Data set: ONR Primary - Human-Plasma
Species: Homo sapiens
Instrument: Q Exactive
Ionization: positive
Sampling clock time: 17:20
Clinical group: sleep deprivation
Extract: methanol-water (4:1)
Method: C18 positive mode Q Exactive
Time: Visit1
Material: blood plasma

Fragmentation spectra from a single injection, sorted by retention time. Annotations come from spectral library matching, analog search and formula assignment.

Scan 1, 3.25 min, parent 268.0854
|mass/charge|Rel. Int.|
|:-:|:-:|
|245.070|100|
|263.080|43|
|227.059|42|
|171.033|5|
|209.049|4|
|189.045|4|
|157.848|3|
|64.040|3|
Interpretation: No annotation.

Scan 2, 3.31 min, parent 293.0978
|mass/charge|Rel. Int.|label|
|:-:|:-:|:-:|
|160.060|100|C6H10NO4+ from *CCN(CC(=O)O)CC(=O)O|
|132.065|70|C5H10NO3+|
|197.080|10||
|293.098|9|C10H17N2O8+ precursor|
|114.055|8|C5H8NO2+|
|86.060|7|C4H8NO+|
|88.039|3|C3H6NO2+|
Interpretation: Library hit: EDTA; C10H16N2O8; [M+H]+; O=C(O)CN(CCN(CC(=O)O)CC(=O)O)CC(=O)O. Compound class: Carboxylic acids and derivatives.

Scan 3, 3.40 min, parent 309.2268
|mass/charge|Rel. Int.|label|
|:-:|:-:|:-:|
|59.050|100|C3H7O+|
|117.091|27|C6H13O2+|
|290.215|6||
|91.949|5||
|69.070|5|C5H9+|
|57.034|5|C3H5O+|
|90.062|5||
|59.021|4||
Interpretation: Likely formula C15H32O6 ([M+H]+, ion C15H33O6+). Likely class: Organooxygen compounds. Confidence 0.98.
Chance of each structure for C15H32O6 [M+H]+: PPG (5), CC(O)COC(C)COC(C)COC(C)COC(C)CO, p=0.28; CC(O)COCC(C)OC(C)COCC(C)OC(C)CO, p=0.08; CC(O)COC(C)COCC(C)OCC(C)OCC(C)O, p=0.04; OCCCOCCCOCCCOCCCOCCCO, p=0.03; none of these, p=0.57

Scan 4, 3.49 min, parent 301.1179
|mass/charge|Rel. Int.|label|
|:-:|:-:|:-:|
|255.113|100|C15H15N2O2+|
|112.100|19||
|227.119|8|C14H15N2O+|
|301.115|8|C16H17N2O4+ precursor|
|241.096|7|C14H13N2O2+|
|240.088|6||
|150.116|4||
Interpretation: Likely formula C16H16N2O4 ([M+H]+, ion C16H17N2O4+). Confidence 0.72.

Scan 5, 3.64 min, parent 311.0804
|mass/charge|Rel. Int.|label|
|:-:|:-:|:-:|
|311.080|100|C12H15N4O4S+ precursor|
|156.077|84|C6H10N3O2+|
|156.011|66|C6H6NO2S+|
|108.044|39|C6H6NO+|
|245.103|18|C12H13N4O2+|
|218.023|12|C6H8N3O4S+|
|68.050|6||
|92.049|5|C6H6N+|
|155.069|5||
|154.061|4|C6H8N3O2+|
|173.058|4||
|230.079|3||
|127.050|3|C5H7N2O2+|
|157.015|3||
Interpretation: Sulfadimethoxine, C12H14N4O4S, [M+H]+, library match (level 2). SMILES COc1cc(NS(=O)(=O)c2ccc(N)cc2)nc(OC)n1 The isomer Sulfadoxine (COc1ncnc(NS(=O)(=O)c2ccc(N)cc2)c1OC) fits about as well. Belongs to Benzenoids / Benzene and substituted derivatives.

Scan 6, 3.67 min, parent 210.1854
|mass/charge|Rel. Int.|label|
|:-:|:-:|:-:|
|210.185|100|C13H24NO+ precursor|
|95.086|18|C7H11+|
|128.951|14||
|67.055|8|C5H7+|
|81.070|8|C6H9+|
|83.086|7|C6H11+|
|146.962|6||
|56.050|5|C3H6N+|
|55.055|5|C4H7+|
|121.101|4|C9H13+|
|117.974|4||
|97.101|4|C7H13+|
|151.112|4|C10H15O+|
|62.959|3||
Interpretation: The ion is C13H24NO+. Confidence 1.00.
Chance of each structure for C13H23NO [M+H]+: N-prop-2-ynyldecanamide, C#CCNC(=O)CCCCCCCCC, p=0.13; none of these, p=0.87

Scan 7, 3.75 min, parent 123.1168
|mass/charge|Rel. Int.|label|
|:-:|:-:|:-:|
|81.070|100|C6H9+|
|123.117|38|C9H15+ precursor|
|79.018|13||
|67.055|12|C5H7+|
|95.085|12|C7H11+|
|88.023|12||
|79.054|8|C6H7+|
|100.024|6||
|56.965|4||
|57.070|4||
Interpretation: The ion is C9H15+. Confidence 1.00.

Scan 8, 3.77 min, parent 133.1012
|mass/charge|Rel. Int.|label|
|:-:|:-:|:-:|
|105.070|100|C8H9+|
|133.101|89|C10H13+ precursor|
|91.054|43|C7H7+|
|55.055|6|C4H7+|
|106.073|4||
|74.931|4||
|116.002|4||
|67.055|3||
Interpretation: The ion is C10H13+. Confidence 1.00.

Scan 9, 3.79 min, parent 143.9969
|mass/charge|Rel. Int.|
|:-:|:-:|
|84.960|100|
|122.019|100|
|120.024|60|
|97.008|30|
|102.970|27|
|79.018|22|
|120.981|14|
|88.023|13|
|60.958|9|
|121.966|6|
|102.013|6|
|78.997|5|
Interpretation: No annotation.

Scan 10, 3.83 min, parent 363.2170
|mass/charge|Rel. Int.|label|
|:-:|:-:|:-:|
|121.065|100|C8H9O+|
|363.217|77|C21H31O5+ precursor|
|97.065|30|C6H9O+|
|327.196|28|C21H27O3+|
|309.184|28|C21H25O2+|
|267.174|21|C19H23O+|
|145.102|17|C11H13+|
|175.112|17|C12H15O+|
|123.080|17|C8H11O+|
|147.117|16|C11H15+|
|109.065|16|C7H9O+|
|297.184|10|C20H25O2+|
|345.206|10|C21H29O4+|
|157.101|8|C12H13+|
Interpretation: Formula C21H30O5, ion [M+H]+. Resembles Hydrocortisone (CC12CCC(=O)C=C1CCC1C2C(O)CC2(C)C1CCC2(O)C(=O)CO) but not peak for peak; possibly an isomer. Compound class: Lipids and lipid-like molecules / Steroids and steroid derivatives.

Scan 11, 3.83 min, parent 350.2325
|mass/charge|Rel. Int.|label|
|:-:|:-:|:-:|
|350.233|100|C20H32NO4+ precursor|
|318.206|20|C19H28NO3+|
|332.221|15|C20H30NO3+|
|289.817|3||
|198.113|3|C10H16NO3+|
|345.134|3||
|55.984|3||
Interpretation: The ion is C20H32NO4+. Confidence 0.99.

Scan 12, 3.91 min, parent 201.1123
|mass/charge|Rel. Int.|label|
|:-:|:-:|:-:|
|55.055|100|C4H7+|
|111.044|89|C6H7O2+|
|101.060|88|C5H9O2+|
|129.055|78|C6H9O3+|
|147.065|36|C6H11O4+|
|83.049|19|C5H7O+|
|201.113|15|C10H17O4+ precursor|
Interpretation: The ion is C10H17O4+. Confidence 1.00.

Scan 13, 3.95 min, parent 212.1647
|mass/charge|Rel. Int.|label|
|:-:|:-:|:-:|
|166.159|100|C11H20N+|
|212.164|87|C12H22NO2+ precursor|
|149.132|62|C11H17+|
|83.086|50|C6H11+|
|194.117|41||
|69.070|38|C5H9+|
|107.086|34|C8H11+|
|93.070|33|C7H9+|
|167.143|29|C11H19O+|
|67.055|28|C5H7+|
|81.070|23|C6H9+|
|121.101|12|C9H13+|
|166.123|11|C10H16NO+|
|111.081|10|C7H11O+|
Interpretation: The ion is C12H22NO2+. Confidence 1.00.

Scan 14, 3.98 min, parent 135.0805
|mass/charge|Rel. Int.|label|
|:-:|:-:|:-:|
|107.049|100|C7H7O+|
|135.080|99|C9H11O+ precursor|
|95.049|16|C6H7O+|
|107.085|13|C8H11+|
|79.054|8|C6H7+|
|93.070|7|C7H9+|
|91.054|5|C7H7+|
|108.053|3||
Interpretation: The ion is C9H11O+. Likely class: Phenol ethers. Confidence 1.00.

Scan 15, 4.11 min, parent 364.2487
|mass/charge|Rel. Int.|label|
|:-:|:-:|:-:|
|364.249|100|C21H34NO4+ precursor|
|346.238|26|C21H32NO3+|
|332.222|19|C20H30NO3+|
|314.211|4|C20H28NO2+|
|122.048|2||
|131.912|2||
|80.040|2||
|62.912|2||
Interpretation: Likely formula C21H33NO4 ([M+H]+, ion C21H34NO4+). Likely class: Prenol lipids. Confidence 0.97.
Chance of each structure for C21H33NO4 [M+H]+: CCN1CC2CCC(OC)C34C2CC(C13)C1(O)CC(O)C2CC4C1C2O (in silico), p=0.06; COC1CC2(O)C3CC4C5(C)CCC(O)C4(C4CC1C(O)C42)C3N(C)C5 (in silico), p=0.05; none of these, p=0.89

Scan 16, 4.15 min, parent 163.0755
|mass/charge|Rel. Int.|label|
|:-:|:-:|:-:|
|105.033|100|C7H5O+|
|163.075|24|C10H11O2+ precursor|
|140.030|7||
|139.982|5||
|100.024|4||
|107.085|4||
Interpretation: The ion is C10H11O2+. Confidence 0.94.
Chance of each structure: 3-hydroxypropyl benzoate, O=C(OCCCO)c1ccccc1 as [M+H-H2O]+, p=0.05; Benzoylacetone, CC(=O)CC(=O)c1ccccc1 as [M+H]+, p=0.05; Allyl benzoate, C=CCOC(=O)c1ccccc1 as [M+H]+, p=0.04; none of these, p=0.86

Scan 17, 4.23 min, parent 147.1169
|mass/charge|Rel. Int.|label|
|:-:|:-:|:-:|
|147.117|100|C11H15+ precursor|
|105.070|77|C8H9+|
|119.086|53|C9H11+|
|91.054|35|C7H7+|
|124.015|24||
|123.964|16||
|130.029|5||
|122.019|5||
|81.070|4|C6H9+|
|93.070|4|C7H9+|
|79.055|4|C6H7+|
|106.073|4||
|67.055|3||
|55.055|3||
Interpretation: The ion is C11H15+. Confidence 1.00.

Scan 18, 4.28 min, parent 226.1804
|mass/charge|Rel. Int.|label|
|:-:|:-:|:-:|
|180.175|100|C12H22N+|
|226.180|94|C13H24NO2+ precursor|
|163.148|38|C12H19+|
|81.070|36|C6H9+|
|83.086|33|C6H11+|
|107.085|29|C8H11+|
|95.086|27|C7H11+|
|97.101|22|C7H13+|
|121.101|22|C9H13+|
|93.070|17|C7H9+|
|124.112|15|C8H14N+|
|67.054|15|C5H7+|
|55.055|14|C4H7+|
|181.158|14|C12H21O+|
Interpretation: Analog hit: FA 13:1;O2 | [M+H-H2O]+ | delta -0.9840 | +HN -O. That gives C13H24NO2+. Probably O replaced by NH (such as acid to amide); the site is not known. The scaffold is a hypothesis.

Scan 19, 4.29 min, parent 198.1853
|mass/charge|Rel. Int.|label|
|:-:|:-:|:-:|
|198.185|100|C12H24NO+ precursor|
|83.086|98|C6H11+|
|163.148|78|C12H19+|
|97.101|71|C7H13+|
|181.158|50|C12H21O+|
|100.076|47|C5H10NO+|
|69.070|45|C5H9+|
|107.086|42|C8H11+|
|91.054|40|C7H7+|
|81.070|36|C6H9+|
|95.086|31|C7H11+|
|55.055|31|C4H7+|
|115.964|29||
|111.080|27|C7H11O+|
Interpretation: The ion is C12H24NO+. Likely class: Fatty Acyls. Confidence 1.00.
Chance of each structure for C12H25NO2 [M+H-H2O]+: 3-hydroxydodecanamide, CCCCCCCCCC(O)CC(N)=O, p=0.07; CCCCCCC(O)CCCCC(N)=O (in silico), p=0.03; none of these, p=0.90

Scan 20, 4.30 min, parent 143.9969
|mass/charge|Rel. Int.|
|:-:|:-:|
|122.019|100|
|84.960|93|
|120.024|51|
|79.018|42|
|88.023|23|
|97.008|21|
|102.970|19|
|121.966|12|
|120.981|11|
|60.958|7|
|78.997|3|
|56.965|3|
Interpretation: No annotation.

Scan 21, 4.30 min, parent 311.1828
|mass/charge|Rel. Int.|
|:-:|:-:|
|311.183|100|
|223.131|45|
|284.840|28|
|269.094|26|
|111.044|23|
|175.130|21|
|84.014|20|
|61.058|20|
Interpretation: Unknown.

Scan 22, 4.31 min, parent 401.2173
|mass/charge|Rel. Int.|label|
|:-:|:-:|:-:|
|201.112|100|C10H17O4+|
|129.055|88|C6H9O3+|
|111.044|85|C6H7O2+|
|147.065|58|C6H11O4+|
|101.060|53|C5H9O2+|
|183.102|42|C10H15O3+|
|55.055|37|C4H7+|
|83.049|11|C5H7O+|
|255.159|8|C14H23O4+|
Interpretation: The ion is C20H33O8+. Likely class: Carboxylic acids and derivatives. Confidence 1.00.

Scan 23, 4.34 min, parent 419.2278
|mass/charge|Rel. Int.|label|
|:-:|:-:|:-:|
|201.112|100|C10H17O4+|
|129.055|71|C6H9O3+|
|147.065|67|C6H11O4+|
|111.044|55|C6H7O2+|
|101.060|47|C5H9O2+|
|55.055|20|C4H7+|
|183.101|15|C10H15O3+|
|274.218|6||
|83.050|5|C5H7O+|
|376.227|5||
|61.930|4||
Interpretation: Level 3: C20H34O9 | [M+H]+ | (AA-BD)2 linear or isomer | O(CCCCO)C(=O)CCCCC(=O)OCCCCOC(=O)CCCCC(=O)O

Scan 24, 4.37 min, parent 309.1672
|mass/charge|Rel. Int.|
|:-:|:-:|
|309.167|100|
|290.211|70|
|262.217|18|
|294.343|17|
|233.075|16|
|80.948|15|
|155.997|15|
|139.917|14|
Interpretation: Unassigned.

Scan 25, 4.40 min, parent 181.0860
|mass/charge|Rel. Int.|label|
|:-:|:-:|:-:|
|181.086|100|C10H13O3+ precursor|
|163.075|31|C10H11O2+|
|139.039|24|C7H7O3+|
|153.055|20|C8H9O3+|
|116.972|11||
|56.965|11||
|71.049|11|C4H7O+|
|121.028|6|C7H5O2+|
|135.080|5|C9H11O+|
|135.044|5|C8H7O2+|
|97.991|4||
|107.085|4|C8H11+|
|116.002|4||
|95.086|4|C7H11+|
Interpretation: Likely formula C10H12O3 ([M+H]+, ion C10H13O3+). Confidence 0.80.
Chance of each structure for C10H12O3 [M+H]+: 1-(2,4-Dihydroxyphenyl)-1-butanone, CCCC(=O)c1ccc(O)cc1O, p=0.07; 4-hydroxy-6-[(E)-pent-1-enyl]pyran-2-one, CCCC=Cc1cc(O)cc(=O)o1, p=0.05; none of these, p=0.88

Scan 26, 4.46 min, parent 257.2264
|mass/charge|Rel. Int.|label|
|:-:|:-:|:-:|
|257.226|100|C19H29+ precursor|
|161.133|27|C12H17+|
|147.117|25|C11H15+|
|175.148|20|C13H19+|
|95.085|16|C7H11+|
|109.101|13|C8H13+|
|149.133|12|C11H17+|
|135.117|11|C10H15+|
|121.101|10|C9H13+|
|81.070|10|C6H9+|
|83.085|8|C6H11+|
|201.164|7|C15H21+|
|107.085|7|C8H11+|
|93.070|6|C7H9+|
Interpretation: The ion is C19H29+. Likely class: Steroids and steroid derivatives. Confidence 1.00.
Chance of each structure: Androstane-3,17-diol, CC12CCC3C(CCC4CC(O)CCC43C)C1CCC2O as [M+H-2H2O]+, p=0.17; CC12CCCC1C1CC=C3CC(O)CCC3(C)C1CC2 as [M+H-H2O]+, p=0.09; CC12CCCC=C1CCC1C2CCC2(C)C(O)CCC12 as [M+H-H2O]+, p=0.09; none of these, p=0.65

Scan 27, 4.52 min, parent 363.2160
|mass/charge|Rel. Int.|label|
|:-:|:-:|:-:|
|163.075|100|C10H11O2+|
|123.044|53|C7H7O2+|
|149.059|46|C9H9O2+|
|363.216|21|C21H31O5+ precursor|
|69.045|19||
|177.090|11|C11H13O2+|
|81.070|8|C6H9+|
|317.209|8||
|337.765|8||
|121.101|6|C9H13+|
|103.118|6||
|238.749|5||
|87.044|5|C4H7O2+|
Interpretation: The ion is C21H31O5+. Confidence 1.00.

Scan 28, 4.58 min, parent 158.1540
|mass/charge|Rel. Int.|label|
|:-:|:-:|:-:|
|158.154|100|C9H20NO+ precursor|
|102.091|40|C5H12NO+|
|57.070|11|C4H9+|
|88.076|5|C4H10NO+|
|117.960|4||
|74.060|2|C3H8NO+|
|135.970|2||
|103.095|1||
|116.107|1||
|76.933|1||
Interpretation: Likely formula C9H19NO ([M+H]+, ion C9H20NO+). Confidence 0.99.

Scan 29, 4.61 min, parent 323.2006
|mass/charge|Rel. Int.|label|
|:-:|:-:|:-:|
|105.070|100|C8H9+|
|119.085|87|C9H11+|
|323.199|80|C22H27O2+ precursor|
|131.086|71|C10H11+|
|290.212|71||
|145.101|62|C11H13+|
|133.065|61|C9H9O+|
|91.054|57|C7H7+|
|107.049|55|C7H7O+|
|147.080|53|C10H11O+|
|159.117|43|C12H15+|
|145.064|41|C10H9O+|
|133.101|25|C10H13+|
|291.214|25||
Interpretation: The ion is C22H27O2+. Confidence 0.99.

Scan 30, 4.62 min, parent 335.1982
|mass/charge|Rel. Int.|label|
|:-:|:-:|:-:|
|105.070|100|C8H9+|
|335.198|54|C19H23N6+ precursor|
|243.135|7|C12H15N6+|
|106.073|3||
Interpretation: Likely formula C19H22N6 ([M+H]+, ion C19H23N6+). Confidence 0.98.
Chance of each structure for C19H22N6 [M+H]+: 2-N,4-N-bis(2-phenylethyl)-1,3,5-triazine-2,4,6-triamine, Nc1nc(NCCc2ccccc2)nc(NCCc2ccccc2)n1, p=0.05; Cc1ccccc1CNc1nc(N)nc(NCc2ccccc2C)n1 (in silico), p=0.05; Cc1ccc(CNc2nc(N)nc(NCc3ccc(C)cc3)n2)cc1 (in silico), p=0.03; none of these, p=0.87
